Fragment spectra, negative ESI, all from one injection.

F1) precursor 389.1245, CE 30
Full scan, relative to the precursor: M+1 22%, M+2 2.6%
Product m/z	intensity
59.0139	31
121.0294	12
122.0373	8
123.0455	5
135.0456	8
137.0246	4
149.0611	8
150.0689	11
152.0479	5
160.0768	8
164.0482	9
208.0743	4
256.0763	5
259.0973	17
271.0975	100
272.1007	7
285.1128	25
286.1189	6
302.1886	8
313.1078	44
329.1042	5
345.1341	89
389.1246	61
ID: C20H21O8-; most likely C20H22O8 as [M-H]-. No structure assigned. Estimated probability 0.99. RT = 8.7 min.
Peak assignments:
59.0139 C2H3O2-
121.0294 C7H5O2-
123.0455 C7H7O2-
135.0456 C8H7O2-
137.0246 C7H5O3-
149.0611 C9H9O2-
150.0689 C9H10O2-•
259.0973 C15H15O4-
271.0975 C16H15O4-
285.1128 C17H17O4-
313.1078 C18H17O5- (loss of C2H4O3)
345.1341 C19H21O6- (loss of CO2)
389.1246 precursor

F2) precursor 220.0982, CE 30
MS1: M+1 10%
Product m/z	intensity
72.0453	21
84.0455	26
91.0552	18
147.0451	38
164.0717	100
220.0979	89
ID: The ion is C12H14NO3-. Class: Carboxylic acids and derivatives. Estimated probability 1.00. RT = 8.2 min.
Peak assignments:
72.0453 C3H6NO-
84.0455 C4H6NO-
91.0552 C7H7-
147.0451 C9H7O2- (loss of C3H7NO)
164.0717 C9H10NO2- (loss of C3H4O)
220.0979 precursor

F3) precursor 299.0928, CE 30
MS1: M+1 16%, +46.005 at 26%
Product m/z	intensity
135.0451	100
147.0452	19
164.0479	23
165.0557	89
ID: The ion is C17H15O5-. Estimated probability 0.99. RT = 8.2 min.
Peak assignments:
135.0451 C8H7O2-
147.0452 C9H7O2-
164.0479 C9H8O3-•
165.0557 C9H9O3-

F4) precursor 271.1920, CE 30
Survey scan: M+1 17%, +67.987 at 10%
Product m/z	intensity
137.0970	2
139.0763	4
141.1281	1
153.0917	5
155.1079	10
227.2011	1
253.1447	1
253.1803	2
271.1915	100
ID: C15H27O4-; most likely C15H28O4 as [M-H]-. No structure assigned. Estimated probability 0.83. RT = 8.6 min.
Peak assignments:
137.0970 C9H13O-
139.0763 C8H11O2-
141.1281 C9H17O-
153.0917 C9H13O2-
155.1079 C9H15O2-
227.2011 C14H27O2- (loss of CO2)
253.1803 C15H25O3- (loss of H2O)
271.1915 precursor

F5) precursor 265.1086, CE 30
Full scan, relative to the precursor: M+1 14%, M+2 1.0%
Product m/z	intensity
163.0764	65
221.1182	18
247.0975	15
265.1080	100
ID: C14H17O5-; most likely C14H18O5 as [M-H]-. No structure assigned. Estimated probability 0.99. RT = 8.2 min.
Structure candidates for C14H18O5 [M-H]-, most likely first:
CC(C)(O)C1Cc2c(ccc(CCC(=O)O)c2O)O1 0.06
CC(C)(O)C1Cc2ccc(CCC(=O)O)c(O)c2O1 0.04
Cc1c(O)c(C(=O)O)c(O)c2c1C(C)C(C)OC2C 0.03
other 0.87
Peak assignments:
163.0764 C10H11O2-
221.1182 C13H17O3- (loss of CO2)
247.0975 C14H15O4- (loss of H2O)
265.1080 precursor

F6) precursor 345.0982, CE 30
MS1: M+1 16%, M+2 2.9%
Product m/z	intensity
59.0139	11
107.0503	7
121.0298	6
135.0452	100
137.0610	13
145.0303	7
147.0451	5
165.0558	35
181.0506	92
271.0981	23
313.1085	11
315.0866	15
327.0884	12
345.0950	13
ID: C18H17O7-; most likely C18H18O7 as [M-H]-. No structure assigned. Estimated probability 0.78. RT = 8.7 min.
Structure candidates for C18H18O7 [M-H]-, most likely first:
O=C(CCc1ccc(O)c(O)c1)OC(Cc1ccc(O)cc1)C(=O)O 0.08
O=C(O)CCc1ccc2c(c1)OC(CO)C(c1ccc(O)c(O)c1)O2 (in silico) 0.04
other 0.88
Peak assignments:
59.0139 C2H3O2-
107.0503 C7H7O-
121.0298 C7H5O2-
135.0452 C8H7O2-
137.0610 C8H9O2-
145.0303 C9H5O2-
147.0451 C9H7O2-
165.0558 C9H9O3-
181.0506 C9H9O4-
271.0981 C16H15O4- (loss of C2H2O3)
315.0866 C17H15O6- (loss of CH2O)
345.0950 precursor

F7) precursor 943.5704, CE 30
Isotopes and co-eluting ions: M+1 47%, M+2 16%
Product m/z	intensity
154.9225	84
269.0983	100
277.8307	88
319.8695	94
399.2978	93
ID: No annotation. RT = 8.4 min

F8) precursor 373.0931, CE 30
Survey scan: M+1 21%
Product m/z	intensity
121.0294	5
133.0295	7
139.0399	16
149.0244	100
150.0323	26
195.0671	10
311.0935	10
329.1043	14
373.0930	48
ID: C19H17O8-; most likely C19H18O8 as [M-H]-. No structure assigned. Estimated probability 0.99. RT = 8.2 min.
Peak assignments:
121.0294 C7H5O2-
133.0295 C8H5O2-
139.0399 C7H7O3-
149.0244 C8H5O3-
150.0323 C8H6O3-•
373.0930 precursor

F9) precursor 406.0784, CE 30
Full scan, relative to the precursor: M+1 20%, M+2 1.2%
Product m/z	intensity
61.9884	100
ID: Precursor ion composition C18H16NO10-; no structure assigned. RT = 8.4 min

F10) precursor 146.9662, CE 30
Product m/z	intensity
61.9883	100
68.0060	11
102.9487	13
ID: Not annotated. RT = 8.5 min

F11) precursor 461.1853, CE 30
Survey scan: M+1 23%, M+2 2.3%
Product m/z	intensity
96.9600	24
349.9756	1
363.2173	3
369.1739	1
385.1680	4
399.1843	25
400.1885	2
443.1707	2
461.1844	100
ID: C21H33O9S-; most likely C21H34O9S as [M-H]-. No structure assigned. Class: Steroids and steroid derivatives. Estimated probability 0.94. RT = 8.3 min.
Peak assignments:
96.9600 HO4S-
363.2173 C21H31O5- (loss of H2O4S)
369.1739 C19H29O5S- (loss of C2H4O4)
385.1680 C19H29O6S- (loss of C2H4O3)
399.1843 C20H31O6S- (loss of CH2O3)
461.1844 precursor

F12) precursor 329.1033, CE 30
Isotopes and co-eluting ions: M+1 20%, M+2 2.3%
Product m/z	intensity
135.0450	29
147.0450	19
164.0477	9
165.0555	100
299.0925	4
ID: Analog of Americanin a (O=CC=Cc1ccc2c(c1)OC(CO)C(c1ccc(O)c(O)c1)O2); mass difference +2.0157, +H2. (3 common, 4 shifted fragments) That gives C18H18O6 ([M-H]-). Probably two more hydrogens (a reduced form); the site is not known. The scaffold is a hypothesis. RT = 8.3 min.
Peak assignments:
135.0450 C8H7O2-
147.0450 C9H7O2-
165.0555 C9H9O3-
299.0925 C17H15O5- (loss of CH2O)

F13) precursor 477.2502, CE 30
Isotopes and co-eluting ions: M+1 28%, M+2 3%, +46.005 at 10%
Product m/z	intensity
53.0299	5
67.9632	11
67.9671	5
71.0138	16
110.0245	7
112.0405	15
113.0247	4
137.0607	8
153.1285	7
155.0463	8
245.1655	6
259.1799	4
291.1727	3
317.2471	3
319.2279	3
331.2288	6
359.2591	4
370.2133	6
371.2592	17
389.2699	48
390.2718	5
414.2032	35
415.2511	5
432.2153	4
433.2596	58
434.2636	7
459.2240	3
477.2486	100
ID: C26H37O8-; most likely C26H38O8 as [M-H]-. No structure assigned. Estimated probability 0.91. RT = 8.4 min.
Peak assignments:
71.0138 C3H3O2-
113.0247 C5H5O3-
137.0607 C8H9O2-
153.1285 C10H17O-
319.2279 C20H31O3-
359.2591 C23H35O3-
371.2592 C24H35O3-
389.2699 C24H37O4- (loss of C2O4)
414.2032 C24H30O6-•
433.2596 C25H37O6- (loss of CO2)
477.2486 precursor

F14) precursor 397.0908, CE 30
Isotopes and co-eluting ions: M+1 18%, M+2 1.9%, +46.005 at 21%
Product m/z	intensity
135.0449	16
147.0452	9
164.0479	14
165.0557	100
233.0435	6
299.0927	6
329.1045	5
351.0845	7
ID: The ion is C19H18NaO8-. Another ion of the same compound would help confirm this. Estimated probability 0.91. RT = 8.2 min.
Peak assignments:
135.0449 C8H7O2-
147.0452 C9H7O2-
164.0479 C9H8O3-•
165.0557 C9H9O3-
233.0435 C10H10NaO5-
299.0927 C17H15O5- (loss of C2H3NaO3)
351.0845 C18H16NaO6- (loss of CH2O2)

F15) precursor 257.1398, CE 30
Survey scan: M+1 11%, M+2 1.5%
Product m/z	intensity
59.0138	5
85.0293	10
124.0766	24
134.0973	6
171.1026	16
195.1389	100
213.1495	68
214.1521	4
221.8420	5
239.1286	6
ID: C13H21O5-; most likely C13H22O5 as [M-H]-. No structure assigned. Estimated probability 0.99. RT = 8.8 min.
Peak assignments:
59.0138 C2H3O2-
85.0293 C4H5O2-
171.1026 C9H15O3- (loss of C4H6O2)
195.1389 C12H19O2- (loss of CH2O3)
213.1495 C12H21O3- (loss of CO2)
239.1286 C13H19O4- (loss of H2O)

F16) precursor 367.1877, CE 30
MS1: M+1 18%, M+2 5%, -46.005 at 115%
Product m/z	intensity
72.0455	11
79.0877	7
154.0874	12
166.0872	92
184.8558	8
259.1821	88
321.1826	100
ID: The ion is C18H27N2O6-. Estimated probability 0.99. RT = 8.3 min.
Peak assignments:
72.0455 C3H6NO-
154.0874 C8H12NO2-
166.0872 C9H12NO2-
259.1821 C16H23N2O-
321.1826 C17H25N2O4- (loss of CH2O2)

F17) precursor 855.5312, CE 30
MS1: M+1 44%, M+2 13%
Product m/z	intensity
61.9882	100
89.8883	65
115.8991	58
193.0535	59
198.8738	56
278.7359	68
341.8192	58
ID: Not annotated. RT = 8.1 min

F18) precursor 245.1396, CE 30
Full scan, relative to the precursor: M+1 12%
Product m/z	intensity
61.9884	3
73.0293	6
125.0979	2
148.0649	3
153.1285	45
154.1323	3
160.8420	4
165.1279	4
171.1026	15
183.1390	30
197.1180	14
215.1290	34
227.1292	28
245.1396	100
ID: The ion is C12H21O5-. Estimated probability 1.00. RT = 8.8 min.
Peak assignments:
73.0293 C3H5O2-
125.0979 C8H13O-
153.1285 C10H17O- (loss of C2H4O4)
165.1279 C11H17O- (loss of CH4O4)
171.1026 C9H15O3- (loss of C3H6O2)
183.1390 C11H19O2- (loss of CH2O3)
197.1180 C11H17O3- (loss of CH4O2)
215.1290 C11H19O4- (loss of CH2O)
227.1292 C12H19O4- (loss of H2O)
245.1396 precursor

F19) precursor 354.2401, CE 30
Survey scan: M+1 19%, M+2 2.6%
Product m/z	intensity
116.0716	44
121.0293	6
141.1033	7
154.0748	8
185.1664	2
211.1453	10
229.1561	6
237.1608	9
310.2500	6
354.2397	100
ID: The ion is C18H32N3O4-. Class: Carboxylic acids and derivatives. Estimated probability 0.99. RT = 8.1 min.
Peak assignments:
116.0716 C5H10NO2-
121.0293 C7H5O2-
141.1033 C7H13N2O-
154.0748 C7H10N2O2-•
185.1664 C10H21N2O-
211.1453 C11H19N2O2-
229.1561 C11H21N2O3-
237.1608 C13H21N2O2-
310.2500 C17H32N3O2- (loss of CO2)
354.2397 precursor

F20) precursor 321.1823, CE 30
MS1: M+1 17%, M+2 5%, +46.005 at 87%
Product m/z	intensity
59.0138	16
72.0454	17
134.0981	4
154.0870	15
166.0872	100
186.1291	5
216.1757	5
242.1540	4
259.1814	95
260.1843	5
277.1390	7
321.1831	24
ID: The ion is C17H25N2O4-. Estimated probability 0.96. RT = 8.3 min.
Peak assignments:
59.0138 C2H3O2-
72.0454 C3H6NO-
134.0981 C9H12N-
154.0870 C8H12NO2-
166.0872 C9H12NO2-
186.1291 C13H16N-
216.1757 C15H22N-
242.1540 C16H20NO- (loss of CH5NO3)
259.1814 C16H23N2O- (loss of CH2O3)
321.1831 precursor

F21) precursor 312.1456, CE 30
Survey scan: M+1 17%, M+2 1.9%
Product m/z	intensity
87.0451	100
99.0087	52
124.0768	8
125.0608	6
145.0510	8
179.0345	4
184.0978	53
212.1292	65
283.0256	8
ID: Best ion formula, uncertain: C15H22NO6-. Estimated probability 0.60. RT = 8.4 min.
Peak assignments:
87.0451 C4H7O2-
99.0087 C4H3O3-
124.0768 C7H10NO-
125.0608 C7H9O2-
145.0510 C6H9O4-
179.0345 C9H7O4-
184.0978 C9H14NO3-
212.1292 C11H18NO3-

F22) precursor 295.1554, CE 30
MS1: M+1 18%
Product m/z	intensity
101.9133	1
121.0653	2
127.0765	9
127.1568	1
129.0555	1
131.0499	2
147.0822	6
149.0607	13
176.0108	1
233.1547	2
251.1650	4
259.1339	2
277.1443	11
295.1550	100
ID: C16H23O5-; most likely C16H24O5 as [M-H]-. No structure assigned. Estimated probability 0.99. RT = 8.4 min.
Structure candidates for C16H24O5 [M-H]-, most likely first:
O=C(O)CCCCC(O)CC(O)CCc1ccc(O)cc1 (in silico) 0.13
CC(O)CCCC(O)C(O)CC1OCc2c(O)cccc21 0.05
other 0.82
Peak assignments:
121.0653 C8H9O-
127.0765 C7H11O2-
129.0555 C6H9O3-
131.0499 C9H7O-
147.0822 C10H11O-
149.0607 C9H9O2-
233.1547 C15H21O2- (loss of CH2O3)
251.1650 C15H23O3- (loss of CO2)
259.1339 C16H19O3- (loss of 2 H2O)
277.1443 C16H21O4- (loss of H2O)
295.1550 precursor

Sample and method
Acquired on: Thermo Scientific Q Exactive Plus
